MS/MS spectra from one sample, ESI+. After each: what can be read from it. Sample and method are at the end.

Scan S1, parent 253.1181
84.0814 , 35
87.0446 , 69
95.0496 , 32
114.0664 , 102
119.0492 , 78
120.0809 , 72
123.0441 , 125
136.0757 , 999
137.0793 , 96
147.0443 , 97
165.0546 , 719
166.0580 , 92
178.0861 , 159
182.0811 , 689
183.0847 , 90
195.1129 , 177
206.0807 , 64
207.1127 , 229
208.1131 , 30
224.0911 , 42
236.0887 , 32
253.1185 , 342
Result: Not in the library, but it fragments like Gly-Tyr (NCC(O)=NC(Cc1ccc(O)cc1)C(=O)O) offset by +14.0157 = +CH2. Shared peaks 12, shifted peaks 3. So [M+H]+ of C12H16N2O4. Suggests one more CH2 (methylated form or homolog). The scaffold is a hypothesis. RT = 0.6 min.
Fragment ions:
84.0814 = C5H10N+
119.0492 = C8H7O+
120.0809 = C8H10N+
123.0441 = C7H7O2+
136.0757 = C8H10NO+
147.0443 = C9H7O2+
165.0546 = C9H9O3+ (loss of C3H8N2O)
182.0811 = C9H12NO3+ (loss of C3H5NO)
207.1127 = C11H15N2O2+ (loss of CH2O2)
253.1185 = C12H17N2O4+ (precursor)

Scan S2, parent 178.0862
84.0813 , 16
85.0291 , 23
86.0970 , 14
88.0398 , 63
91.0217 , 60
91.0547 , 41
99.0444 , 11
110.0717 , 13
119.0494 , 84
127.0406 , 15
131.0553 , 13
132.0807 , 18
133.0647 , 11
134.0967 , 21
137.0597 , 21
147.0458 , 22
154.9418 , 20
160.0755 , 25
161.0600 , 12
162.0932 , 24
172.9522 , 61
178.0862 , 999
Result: Composition C10H12NO2+; not identified further. Estimated probability 1.00. RT = 0.6 min.
Fragment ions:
85.0291 = C4H5O2+ (loss of C6H7N)
88.0398 = C3H6NO2+ (loss of C7H6)
91.0547 = C7H7+ (loss of C3H5NO2)
99.0444 = C5H7O2+ (loss of C5H5N)
119.0494 = C8H7O+ (loss of C2H5NO)
132.0807 = C9H10N+ (loss of CH2O2)
133.0647 = C9H9O+ (loss of CH3NO)
134.0967 = C9H12N+ (loss of CO2)
137.0597 = C8H9O2+ (loss of C2H3N)
160.0755 = C10H10NO+ (loss of H2O)
161.0600 = C10H9O2+ (loss of NH3)
178.0862 = C10H12NO2+ (precursor)

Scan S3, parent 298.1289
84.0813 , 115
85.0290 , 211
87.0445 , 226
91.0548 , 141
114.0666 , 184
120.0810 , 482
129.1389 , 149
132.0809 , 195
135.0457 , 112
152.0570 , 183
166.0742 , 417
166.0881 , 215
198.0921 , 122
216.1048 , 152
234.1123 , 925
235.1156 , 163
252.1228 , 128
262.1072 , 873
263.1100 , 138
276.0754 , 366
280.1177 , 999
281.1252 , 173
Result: Ion C14H20NO6+, likely [M+H]+ of C14H19NO6; structure open. Class: Carboxylic acids and derivatives. Estimated probability 0.95. RT = 0.6 min.
Candidates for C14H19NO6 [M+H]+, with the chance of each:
O=C(O)C(Cc1ccccc1)NCC(=O)C(O)C(O)CO: 0.09
O=C(O)C(Cc1ccccc1)NCC1(O)OCC(O)C1O: 0.06
none of these: 0.85
Fragment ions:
84.0813 = C5H10N+
85.0290 = C4H5O2+
87.0445 = C4H7O2+
91.0548 = C7H7+
120.0810 = C8H10N+
132.0809 = C9H10N+
198.0921 = C13H12NO+
234.1123 = C13H16NO3+ (loss of CH2O2 + H2O)
252.1228 = C13H18NO4+ (loss of CH2O2)
262.1072 = C14H16NO4+ (loss of 2 H2O)
280.1177 = C14H18NO5+ (loss of H2O)
281.1252 = C14H19NO5+•

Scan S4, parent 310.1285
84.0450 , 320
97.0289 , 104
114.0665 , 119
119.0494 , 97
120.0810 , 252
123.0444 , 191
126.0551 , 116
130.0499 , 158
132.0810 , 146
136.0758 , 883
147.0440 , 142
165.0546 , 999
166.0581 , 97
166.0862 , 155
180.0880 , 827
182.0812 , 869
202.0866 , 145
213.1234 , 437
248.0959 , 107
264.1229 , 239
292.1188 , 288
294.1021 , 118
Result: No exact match. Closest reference: alpha-Glutamyl-Tyrosine, NC(CCC(=O)O)C(=O)NC(Cc1ccc(O)cc1)C(=O)O ([M+H]+ 311.1238), shifted by -0.9952 (+CH -N). 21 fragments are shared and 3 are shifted. Formula C15H19NO6, [M+H]+. The scaffold is a hypothesis. RT = 0.7 min.
Fragment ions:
84.0450 = C4H6NO+
119.0494 = C8H7O+
120.0810 = C8H10N+
123.0444 = C7H7O2+
130.0499 = C5H8NO3+
136.0758 = C8H10NO+
147.0440 = C9H7O2+
165.0546 = C9H9O3+
166.0862 = C9H12NO2+
182.0812 = C9H12NO3+
202.0866 = C12H12NO2+
292.1188 = C15H18NO5+ (loss of H2O)

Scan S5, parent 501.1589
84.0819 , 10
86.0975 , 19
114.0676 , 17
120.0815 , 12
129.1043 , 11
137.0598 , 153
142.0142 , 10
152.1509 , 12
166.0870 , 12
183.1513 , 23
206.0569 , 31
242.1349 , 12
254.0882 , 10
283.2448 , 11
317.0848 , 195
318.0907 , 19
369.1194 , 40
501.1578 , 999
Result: Ion C20H30NaO13+, likely [M+Na]+ of C20H30O13; structure open. Estimated probability 0.93. RT = 0.7 min.
Fragment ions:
137.0598 = C8H9O2+
206.0569 = C11H10O4+•
317.0848 = C11H18NaO9+
369.1194 = C17H21O9+
501.1578 = C20H30NaO13+ (precursor)

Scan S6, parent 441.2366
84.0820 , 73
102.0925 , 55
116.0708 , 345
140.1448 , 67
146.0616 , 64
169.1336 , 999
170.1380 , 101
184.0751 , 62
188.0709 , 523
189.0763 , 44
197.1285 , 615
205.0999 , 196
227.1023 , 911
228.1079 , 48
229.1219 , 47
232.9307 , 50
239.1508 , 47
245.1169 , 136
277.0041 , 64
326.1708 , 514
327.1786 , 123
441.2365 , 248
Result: Ion C20H33N4O7+, likely [M+H]+ of C20H32N4O7; structure open. Class: Polypeptides. Estimated probability 0.96. RT = 1.1 min.
Candidates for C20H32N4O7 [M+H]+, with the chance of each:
CC(C)C(NC(=O)C1CCCN1)C(=O)NC(CCC(=O)O)C(=O)N1CCCC1C(=O)O (in silico): 0.22
none of these: 0.78
Fragment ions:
102.0925 = C5H12NO+
116.0708 = C5H10NO2+
169.1336 = C9H17N2O+
184.0751 = C12H10NO+
188.0709 = C11H10NO2+
197.1285 = C10H17N2O2+
227.1023 = C10H15N2O4+
229.1219 = C15H17O2+
239.1508 = C11H19N4O2+
245.1169 = C15H17O3+
326.1708 = C15H24N3O5+
327.1786 = C15H25N3O5+•
441.2365 = C20H33N4O7+ (precursor)

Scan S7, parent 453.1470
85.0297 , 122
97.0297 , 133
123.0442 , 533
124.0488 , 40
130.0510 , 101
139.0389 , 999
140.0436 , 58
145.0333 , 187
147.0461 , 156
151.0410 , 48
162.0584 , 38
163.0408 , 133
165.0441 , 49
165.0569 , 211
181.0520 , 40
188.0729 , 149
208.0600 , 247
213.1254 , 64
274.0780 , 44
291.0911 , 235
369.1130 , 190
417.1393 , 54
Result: Not annotated. RT = 1.2 min

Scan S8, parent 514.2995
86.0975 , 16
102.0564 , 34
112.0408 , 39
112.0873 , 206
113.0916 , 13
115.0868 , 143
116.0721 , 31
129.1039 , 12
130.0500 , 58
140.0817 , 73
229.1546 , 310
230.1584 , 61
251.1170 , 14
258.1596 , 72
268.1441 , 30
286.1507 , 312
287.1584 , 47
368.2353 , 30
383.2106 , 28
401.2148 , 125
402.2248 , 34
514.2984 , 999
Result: Ion C22H40N7O7+, likely [M+H]+ of C22H39N7O7; structure open. Estimated probability 0.96. RT = 1.7 min.
Fragment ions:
86.0975 = C5H12N+
112.0873 = C5H10N3+
115.0868 = C5H11N2O+
130.0500 = C5H8NO3+
140.0817 = C6H10N3O+
229.1546 = C11H21N2O3+
258.1596 = C15H20N3O+
268.1441 = C16H18N3O+
286.1507 = C11H20N5O4+
287.1584 = C11H21N5O4+•
401.2148 = C16H29N6O6+
514.2984 = C22H40N7O7+ (precursor)

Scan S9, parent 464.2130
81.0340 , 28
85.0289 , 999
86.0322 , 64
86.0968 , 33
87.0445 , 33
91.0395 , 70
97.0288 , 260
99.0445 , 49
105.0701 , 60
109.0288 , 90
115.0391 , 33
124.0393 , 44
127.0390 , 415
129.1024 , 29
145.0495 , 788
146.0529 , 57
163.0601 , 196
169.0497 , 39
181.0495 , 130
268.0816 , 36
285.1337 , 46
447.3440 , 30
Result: Ion C20H34NO11+, likely [M+NH4]+ of C20H30O11; structure open. Estimated probability 0.98. RT = 2.0 min.
Candidates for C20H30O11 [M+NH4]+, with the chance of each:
OCC1OC(OCC2OC(OCCc3ccccc3)C(O)C(O)C2O)C(O)C(O)C1O: 0.13
Phenethyl sophoroside, OCC1OC(OC2C(OCCc3ccccc3)OC(CO)C(O)C2O)C(O)C(O)C1O: 0.07
none of these: 0.80
Fragment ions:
85.0289 = C4H5O2+
91.0395 = C3H7O3+
97.0288 = C5H5O2+
99.0445 = C5H7O2+
105.0701 = C8H9+
109.0288 = C6H5O2+
127.0390 = C6H7O3+
145.0495 = C6H9O4+
163.0601 = C6H11O5+
181.0495 = C9H9O4+
285.1337 = C14H21O6+

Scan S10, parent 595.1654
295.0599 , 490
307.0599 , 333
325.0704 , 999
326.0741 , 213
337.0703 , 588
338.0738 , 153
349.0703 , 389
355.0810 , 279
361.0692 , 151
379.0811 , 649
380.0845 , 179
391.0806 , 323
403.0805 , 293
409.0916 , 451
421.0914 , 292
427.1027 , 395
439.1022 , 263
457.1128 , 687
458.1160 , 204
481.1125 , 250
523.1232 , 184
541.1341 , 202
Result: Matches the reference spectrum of Vicenin 2. Formula C27H30O15, ion [M+H]+, structure c1(O)c(C2OC(CO)C(O)C(O)C2O)c(O)c2c(=O)cc(-c3ccc(O)cc3)oc2c1C1OC(CO)C(O)C(O)C1O. The isomer 5,7-dihydroxy-3-(4-hydroxyphenyl)-6,8-bis[3,4,5-trihydroxy-6-(hydroxymethyl)oxan-2-yl]chromen-4-one (O=c1c(-c2ccc(O)cc2)coc2c(C3OC(CO)C(O)C(O)C3O)c(O)c(C3OC(CO)C(O)C(O)C3O)c(O)c12) fits about as well. RT = 2.1 min.
Fragment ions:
295.0599 = C17H11O5+
307.0599 = C18H11O5+
325.0704 = C18H13O6+
337.0703 = C19H13O6+
355.0810 = C19H15O7+
427.1027 = C22H19O9+
457.1128 = C23H21O10+
481.1125 = C25H21O10+
523.1232 = C27H23O11+ (loss of H8O4)
541.1341 = C27H25O12+ (loss of 3 H2O)

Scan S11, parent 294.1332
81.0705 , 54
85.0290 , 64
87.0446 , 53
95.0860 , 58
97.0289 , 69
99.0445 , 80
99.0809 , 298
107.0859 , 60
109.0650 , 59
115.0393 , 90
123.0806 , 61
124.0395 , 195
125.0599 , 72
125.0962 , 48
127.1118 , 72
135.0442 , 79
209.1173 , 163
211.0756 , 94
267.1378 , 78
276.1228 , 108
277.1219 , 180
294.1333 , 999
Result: Composition C15H20NO5+; not identified further. Estimated probability 0.97. RT = 2.3 min.
Fragment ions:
81.0705 = C6H9+
85.0290 = C4H5O2+
87.0446 = C4H7O2+
95.0860 = C7H11+
97.0289 = C5H5O2+
99.0445 = C5H7O2+
99.0809 = C6H11O+
107.0859 = C8H11+
109.0650 = C7H9O+
115.0393 = C5H7O3+
123.0806 = C8H11O+
124.0395 = C6H6NO2+
125.0599 = C7H9O2+
125.0962 = C8H13O+
127.1118 = C8H15O+
135.0442 = C8H7O2+
209.1173 = C12H17O3+ (loss of C3H3NO2)
211.0756 = C14H11O2+ (loss of CH9NO3)
276.1228 = C15H18NO4+ (loss of H2O)
294.1333 = C15H20NO5+ (precursor)

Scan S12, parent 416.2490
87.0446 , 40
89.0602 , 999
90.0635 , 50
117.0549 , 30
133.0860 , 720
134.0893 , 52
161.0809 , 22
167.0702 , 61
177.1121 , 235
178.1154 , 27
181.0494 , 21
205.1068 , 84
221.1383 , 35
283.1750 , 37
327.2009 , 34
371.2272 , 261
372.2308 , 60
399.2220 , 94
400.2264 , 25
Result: Ion C17H38NO10+, likely [M+NH4]+ of C17H34O10; structure open. Estimated probability 0.92. RT = 2.3 min.
Candidates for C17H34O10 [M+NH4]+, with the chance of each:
O=COCCOCCOCCOCCOCCOCCOCCOCCO (in silico): 0.20
none of these: 0.80
Fragment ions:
89.0602 = C4H9O2+
167.0702 = C9H11O3+
177.1121 = C8H17O4+
205.1068 = C9H17O5+
371.2272 = C16H35O9+ (loss of CH3NO)
399.2220 = C17H35O10+ (loss of NH3)

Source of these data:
Listed for the study as a whole: Homo sapiens, environmental samples
MS platform: Orbitrap (Q-Exactive)
Study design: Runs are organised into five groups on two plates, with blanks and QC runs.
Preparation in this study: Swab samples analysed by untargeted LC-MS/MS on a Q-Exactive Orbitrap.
Material: swab
